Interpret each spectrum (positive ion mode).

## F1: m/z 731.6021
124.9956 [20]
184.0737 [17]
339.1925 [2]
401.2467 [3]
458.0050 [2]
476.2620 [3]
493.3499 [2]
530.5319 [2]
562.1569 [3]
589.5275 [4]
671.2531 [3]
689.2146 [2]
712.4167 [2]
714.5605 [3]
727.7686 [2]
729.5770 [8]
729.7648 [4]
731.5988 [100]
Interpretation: sphingomyelin; SM 36:1;O2; C41H83N2O6P; [M+H]+. Sum composition; the individual chains are not resolved. Eluted at 967 s.

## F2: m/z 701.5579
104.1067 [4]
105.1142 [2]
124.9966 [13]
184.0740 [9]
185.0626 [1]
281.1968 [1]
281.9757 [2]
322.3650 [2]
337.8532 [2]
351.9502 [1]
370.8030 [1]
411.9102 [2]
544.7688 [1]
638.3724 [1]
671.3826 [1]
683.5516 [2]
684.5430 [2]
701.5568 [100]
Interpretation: Fragments are those of a sphingomyelin. Mass fits SM 34:2;O2, C39H77N2O6P, as [M+H]+. Eluted at 968 s.

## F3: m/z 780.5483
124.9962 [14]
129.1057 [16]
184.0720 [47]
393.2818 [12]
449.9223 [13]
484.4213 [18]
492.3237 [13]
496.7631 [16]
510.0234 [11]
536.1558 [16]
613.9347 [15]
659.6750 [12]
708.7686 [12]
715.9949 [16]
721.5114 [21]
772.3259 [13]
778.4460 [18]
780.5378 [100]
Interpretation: Fragments are those of a phosphatidylcholine. Mass fits PC 36:5, C44H78NO8P, as [M+H]+. Eluted at 985 s.

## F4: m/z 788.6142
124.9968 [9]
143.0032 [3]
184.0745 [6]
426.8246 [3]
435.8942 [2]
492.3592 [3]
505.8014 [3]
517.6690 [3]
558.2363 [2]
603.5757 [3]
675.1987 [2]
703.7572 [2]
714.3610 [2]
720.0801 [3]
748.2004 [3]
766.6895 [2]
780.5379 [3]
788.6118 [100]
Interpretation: Level 3: PC 36:1 | C44H86NO8P | [M+H]+. Eluted at 1005 s.

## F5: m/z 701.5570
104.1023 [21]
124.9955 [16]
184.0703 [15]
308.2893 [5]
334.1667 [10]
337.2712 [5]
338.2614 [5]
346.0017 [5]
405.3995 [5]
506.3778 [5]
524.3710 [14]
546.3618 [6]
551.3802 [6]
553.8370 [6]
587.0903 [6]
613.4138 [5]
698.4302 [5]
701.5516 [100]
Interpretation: Lipid: SM 34:2;O2 (C39H77N2O6P, [M+H]+). Only the total of carbons and double bonds is known. Eluted at 1039 s.

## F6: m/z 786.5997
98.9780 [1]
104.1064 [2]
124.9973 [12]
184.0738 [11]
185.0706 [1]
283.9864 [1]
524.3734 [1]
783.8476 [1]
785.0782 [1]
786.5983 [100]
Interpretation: Lipid: PC 36:2 (C44H84NO8P, [M+H]+). Eluted at 1138 s.

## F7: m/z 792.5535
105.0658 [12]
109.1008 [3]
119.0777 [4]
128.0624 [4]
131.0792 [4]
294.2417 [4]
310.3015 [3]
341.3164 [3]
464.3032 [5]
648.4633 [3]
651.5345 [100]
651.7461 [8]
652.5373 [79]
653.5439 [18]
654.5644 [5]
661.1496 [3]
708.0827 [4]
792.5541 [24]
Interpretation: Likely formula C45H78NO8P ([M+H]+, ion C45H79NO8P+). Likely class: Glycerophospholipids. Confidence 0.94. Eluted at 1139 s.

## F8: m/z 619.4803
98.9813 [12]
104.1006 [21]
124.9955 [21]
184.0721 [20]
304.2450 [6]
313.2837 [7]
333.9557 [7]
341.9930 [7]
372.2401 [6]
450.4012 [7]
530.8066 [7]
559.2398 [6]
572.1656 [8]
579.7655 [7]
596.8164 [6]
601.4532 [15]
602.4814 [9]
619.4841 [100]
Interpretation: SM 28:1;O2, C33H67N2O6P, [M+H]+; sphingomyelin by its class-specific fragments. Eluted at 1147 s.

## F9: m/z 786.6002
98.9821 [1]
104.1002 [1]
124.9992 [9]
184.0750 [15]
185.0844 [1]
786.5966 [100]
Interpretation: phosphatidylcholine; PC 36:2; C44H84NO8P; [M+H]+. Only the total of carbons and double bonds is known. Eluted at 1168 s.

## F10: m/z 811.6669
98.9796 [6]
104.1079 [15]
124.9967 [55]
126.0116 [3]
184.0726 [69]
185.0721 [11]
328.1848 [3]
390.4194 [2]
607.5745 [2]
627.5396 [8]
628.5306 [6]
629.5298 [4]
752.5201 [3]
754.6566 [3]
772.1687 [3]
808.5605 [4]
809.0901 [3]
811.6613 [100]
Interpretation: Fragments are those of a sphingomyelin. Mass fits SM 42:3;O2, C47H91N2O6P, as [M+H]+. Eluted at 1169 s.

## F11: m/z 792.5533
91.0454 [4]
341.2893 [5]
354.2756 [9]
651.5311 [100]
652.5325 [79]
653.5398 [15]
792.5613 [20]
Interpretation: phosphatidylethanolamine; PE 40:6; C45H78NO8P; [M+H]+. Only the total of carbons and double bonds is known. Eluted at 1170 s.

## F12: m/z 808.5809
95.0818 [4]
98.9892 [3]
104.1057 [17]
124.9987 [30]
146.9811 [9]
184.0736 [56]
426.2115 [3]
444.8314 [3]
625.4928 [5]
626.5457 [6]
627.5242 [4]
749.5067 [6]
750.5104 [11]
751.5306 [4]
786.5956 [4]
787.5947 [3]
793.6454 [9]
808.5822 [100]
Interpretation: The ion is C44H84NNaO8P+. Likely class: Glycerophospholipids. Another ion of the same compound would help confirm this. Confidence 0.98. Eluted at 1174 s.

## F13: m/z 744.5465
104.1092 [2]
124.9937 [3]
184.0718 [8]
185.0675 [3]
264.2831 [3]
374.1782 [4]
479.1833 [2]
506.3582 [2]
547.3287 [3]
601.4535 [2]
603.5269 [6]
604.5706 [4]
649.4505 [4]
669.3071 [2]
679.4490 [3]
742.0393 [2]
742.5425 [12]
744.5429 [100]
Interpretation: The ion is best explained as C41H79NO8P+. Eluted at 1196 s.

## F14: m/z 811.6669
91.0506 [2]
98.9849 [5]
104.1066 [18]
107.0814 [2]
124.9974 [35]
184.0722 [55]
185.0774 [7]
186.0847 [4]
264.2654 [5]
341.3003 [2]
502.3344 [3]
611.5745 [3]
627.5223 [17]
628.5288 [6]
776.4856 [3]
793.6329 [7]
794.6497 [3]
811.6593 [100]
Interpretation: [M+H]+ of SM 42:3;O2, C47H91N2O6P (rule-based lipid annotation). Only the total of carbons and double bonds is known. Eluted at 1198 s.

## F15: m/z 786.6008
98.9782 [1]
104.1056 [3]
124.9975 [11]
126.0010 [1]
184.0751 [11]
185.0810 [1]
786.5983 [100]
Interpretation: phosphatidylcholine; PC 36:2; C44H84NO8P; [M+H]+. Eluted at 1201 s.

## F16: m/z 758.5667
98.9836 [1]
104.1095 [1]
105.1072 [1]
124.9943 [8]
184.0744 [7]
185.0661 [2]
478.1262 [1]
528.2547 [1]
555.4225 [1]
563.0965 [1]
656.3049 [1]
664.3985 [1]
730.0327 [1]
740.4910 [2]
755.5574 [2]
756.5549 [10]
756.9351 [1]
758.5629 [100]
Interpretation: Level 3: PC 34:2 | C42H80NO8P | [M+H]+. Sum composition; the individual chains are not resolved. Eluted at 1228 s.

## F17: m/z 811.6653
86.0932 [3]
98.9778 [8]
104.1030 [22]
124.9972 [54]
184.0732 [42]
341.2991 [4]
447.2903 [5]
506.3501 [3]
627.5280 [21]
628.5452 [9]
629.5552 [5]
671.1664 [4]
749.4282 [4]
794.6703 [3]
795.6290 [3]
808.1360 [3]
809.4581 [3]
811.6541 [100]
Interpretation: SM 42:3;O2, C47H91N2O6P, [M+H]+; sphingomyelin by its class-specific fragments. Only the total of carbons and double bonds is known. Eluted at 1231 s.

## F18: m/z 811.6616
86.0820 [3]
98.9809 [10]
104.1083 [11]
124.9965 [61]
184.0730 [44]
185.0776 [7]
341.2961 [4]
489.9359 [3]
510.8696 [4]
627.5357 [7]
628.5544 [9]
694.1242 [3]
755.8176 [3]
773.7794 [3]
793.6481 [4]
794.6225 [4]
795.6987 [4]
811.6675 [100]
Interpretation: SM 42:3;O2, C47H91N2O6P, [M+H]+; sphingomyelin by its class-specific fragments. Eluted at 1234 s.

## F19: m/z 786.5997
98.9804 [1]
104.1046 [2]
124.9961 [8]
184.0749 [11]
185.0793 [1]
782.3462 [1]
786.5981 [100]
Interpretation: phosphatidylcholine; PC 36:2; C44H84NO8P; [M+H]+. Only the total of carbons and double bonds is known. Eluted at 1237 s.

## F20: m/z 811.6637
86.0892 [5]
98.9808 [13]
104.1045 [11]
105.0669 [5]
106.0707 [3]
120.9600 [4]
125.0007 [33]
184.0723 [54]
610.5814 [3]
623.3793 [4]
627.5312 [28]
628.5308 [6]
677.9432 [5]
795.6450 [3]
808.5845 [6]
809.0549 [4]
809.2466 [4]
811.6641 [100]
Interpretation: Level 3: SM 42:3;O2 | C47H91N2O6P | [M+H]+. Sum composition; the individual chains are not resolved. Eluted at 1267 s.

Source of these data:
Organism: Homo sapiens
Mass spectrometer: micrOTOF-Q II
Material: blood
Method: reverse phase C18, ESI positive, micrOTOF-Q II
Extract: acetonitrile-methanol (1:1)
Clinical group: COVID-19 (SARS-CoV-2), hospitalized
Data set: Randomized clinical trial for the treatment of moderate to severe cases of the disease caused by the new coronavirus-2019 with chloroquine and placebo versus chloroquine and colchicine
